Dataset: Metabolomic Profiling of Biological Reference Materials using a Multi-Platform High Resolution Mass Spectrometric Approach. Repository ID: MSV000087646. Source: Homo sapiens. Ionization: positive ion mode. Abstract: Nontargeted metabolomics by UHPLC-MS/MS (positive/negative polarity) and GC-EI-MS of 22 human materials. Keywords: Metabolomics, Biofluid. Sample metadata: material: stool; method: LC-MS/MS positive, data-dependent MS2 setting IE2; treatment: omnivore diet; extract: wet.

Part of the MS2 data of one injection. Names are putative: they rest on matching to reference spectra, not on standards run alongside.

Spectrum(spectrum=1, precursor_mz=197.1282, rt_sec=472, z="1+", Mz=[51.066,53.084,55.054,69.070,70.065,78.950,82.896,84.044,84.081,86.096,92.081,97.076,101.060,107.049,110.060,113.070,129.066,137.059,141.066,151.039,151.075,155.070,174.113,179.069,197.128], h=[1,1,1,2,3,1,1,20,3,25,2,17,1,1,1,2,4,1,4,1,7,1,2,3,100], label=["","","C4H7+","C5H9+","C4H8N+","","","C4H6NO+","C5H10N+","C5H12N+","","C5H9N2+","C5H9O2+ (loss of C5H8N2)","C7H7O+ (loss of C3H10N2O)","C6H8NO+ (loss of C4H9NO)","C5H9N2O+ (loss of C5H8O)","C5H9N2O2+ (loss of C5H8)","C8H9O2+ (loss of C2H8N2)","C6H9N2O2+ (loss of C4H8)","","C9H11O2+ (loss of CH6N2)","","","","C10H17N2O2+ (precursor)"])
Assignment: Composition C10H17N2O2+; not identified further. Class: Carboxylic acids and derivatives. May be an in-source fragment. Estimated probability 1.00.

Spectrum(spectrum=2, precursor_mz=243.1334, rt_sec=473, z="1+", Mz=[84.044,86.096,98.096,129.066,132.102,141.066,197.128,225.123,243.133], h=[54,79,3,8,100,8,90,5,25], label=["C4H6NO+","C5H12N+","","C5H9N2O2+","C6H14NO2+","C6H9N2O2+","C10H17N2O2+ (loss of CH2O2)","C11H17N2O3+ (loss of H2O)","C11H19N2O4+ (precursor)"])
Assignment: Composition C11H19N2O4+; not identified further. Class: Carboxylic acids and derivatives. Estimated probability 1.00.

Spectrum(spectrum=3, precursor_mz=271.1283, rt_sec=473, z="1+", Mz=[84.081,116.071,126.091,127.039,128.107,163.086,175.086,182.104,189.101,193.097,195.113,207.112,212.116,212.147,217.097,221.069,221.092,221.114,225.124,225.158,230.042,235.059,235.107,241.118,243.200,253.118,256.105,271.129], h=[4,2,7,6,18,3,9,2,4,4,5,3,2,2,10,2,92,3,4,2,13,3,13,24,6,22,3,100], label=["","","C7H12NO+","C6H7O3+","C7H14NO+","","C10H11N2O+ (loss of C2H8O4)","","","C10H13N2O2+ (loss of C2H6O3)","C10H15N2O2+ (loss of C2H4O3)","","","","C12H13N2O2+ (loss of 3 H2O)","","C11H13N2O3+ (loss of CH6O2)","","","","","","C12H15N2O3+ (loss of 2 H2O)","C11H17N2O4+ (loss of CH2O)","","C12H17N2O4+ (loss of H2O)","","C12H19N2O5+ (precursor)"])
Assignment: Likely formula C12H18N2O5 ([M+H]+, ion C12H19N2O5+). Estimated probability 0.92.

Spectrum(spectrum=4, precursor_mz=225.1227, rt_sec=474, z="1+", Mz=[82.065,84.044,84.081,86.096,150.091,152.071,161.107,162.091,165.091,179.070,179.118,197.128,207.115,225.123], h=[19,5,16,15,2,9,46,4,3,2,100,8,5,56], label=["C5H8N+","C4H6NO+","C5H10N+","C5H12N+","","C8H10NO2+ (loss of C3H7NO)","C10H13N2+ (loss of CH2O2 + H2O)","C10H12NO+ (loss of CH5NO2)","","","C10H15N2O+ (loss of CH2O2)","C10H17N2O2+ (loss of CO)","","C11H17N2O3+ (precursor)"])
Assignment: Composition C11H17N2O3+; not identified further. Estimated probability 0.98.

Spectrum(spectrum=5, precursor_mz=222.0870, rt_sec=475, z="1+", Mz=[134.060,176.071,194.082,204.077,222.088], h=[38,1,1,31,100], label=["C8H8NO+ (loss of C2H4N2O2)","","","C10H10N3O2+ (loss of H2O)","C10H12N3O3+ (precursor)"])
Assignment: Composition C10H12N3O3+; not identified further. Estimated probability 0.99.

Spectrum(spectrum=6, precursor_mz=259.1760, rt_sec=475, z="1+", Mz=[57.070,60.056,70.065,72.081,84.081,85.065,86.096,88.039,92.081,110.071,112.087,113.071,114.091,114.102,115.087,116.071,130.098,142.032,144.077,152.057,153.060,156.138,158.092,175.119,199.144,200.128,213.070,213.142,217.105,217.154,231.171,241.065,241.090,241.165,242.150,259.176], h=[1,1,9,3,1,1,2,1,1,1,2,2,1,1,3,4,1,2,1,2,2,1,13,13,3,8,1,1,1,1,1,2,1,2,13,100], label=["C4H9+","","C4H8N+","C4H10N+","","C5H9O+","C5H12N+","","","","C5H10N3+","C5H9N2O+","","C5H12N3+","C5H11N2O+","C5H10NO2+","C5H12N3O+","","","","","C9H18NO+","C6H12N3O2+","C6H15N4O2+ (loss of C5H8O)","C10H19N2O2+ (loss of CH4N2O)","C10H18NO3+ (loss of CH5N3)","","","","C10H21N2O3+ (loss of CH2N2)","","","","C11H21N4O2+ (loss of H2O)","C11H20N3O3+ (loss of NH3)","C11H23N4O3+ (precursor)"])
Assignment: [M+H]+ of C11H22N4O3. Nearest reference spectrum Arg-C5:0, CCCCC(=O)NC(CCCNC(=N)N)C(=O)O; the fit is partial, so an isomer is as likely.

Spectrum(spectrum=7, precursor_mz=226.1070, rt_sec=476, z="1+", Mz=[55.054,59.049,81.033,83.049,101.060,126.055,180.100,180.113,182.080,208.096,226.107], h=[4,1,1,2,13,26,1,1,1,1,100], label=["C4H7+","","","C5H7O+","C5H9O2+","C6H8NO2+","","","","","C11H16NO4+ (precursor)"])
Assignment: Best ion formula, uncertain: C11H16NO4+. Estimated probability 0.63.
Candidates for C11H15NO4 [M+H]+, with the chance of each: 0.35 5-(3-hydroxy-2-methyl-4-oxo-1-pyridinyl)pentanoic acid, Cc1c(O)c(=O)ccn1CCCCC(=O)O; 0.65 none of these

Spectrum(spectrum=8, precursor_mz=246.1440, rt_sec=476, z="1+", Mz=[70.065,84.081,86.096,87.055,115.050,121.065,126.055,132.102,143.118,171.112,182.118,189.123,201.123,223.003,228.102,228.122,241.013,246.147], h=[2,5,100,21,32,30,20,84,12,2,2,33,5,2,3,4,2,7], label=["","C5H10N+","C5H12N+","C3H7N2O+","C4H7N2O2+","C8H9O+","C6H8NO2+","C6H14NO2+","C7H15N2O+","","","C8H17N2O3+ (loss of C2H3NO)","C9H17N2O3+ (loss of CH3NO)","","","","","C10H20N3O4+ (precursor)"])
Assignment: Composition C10H20N3O4+; not identified further. Estimated probability 1.00.
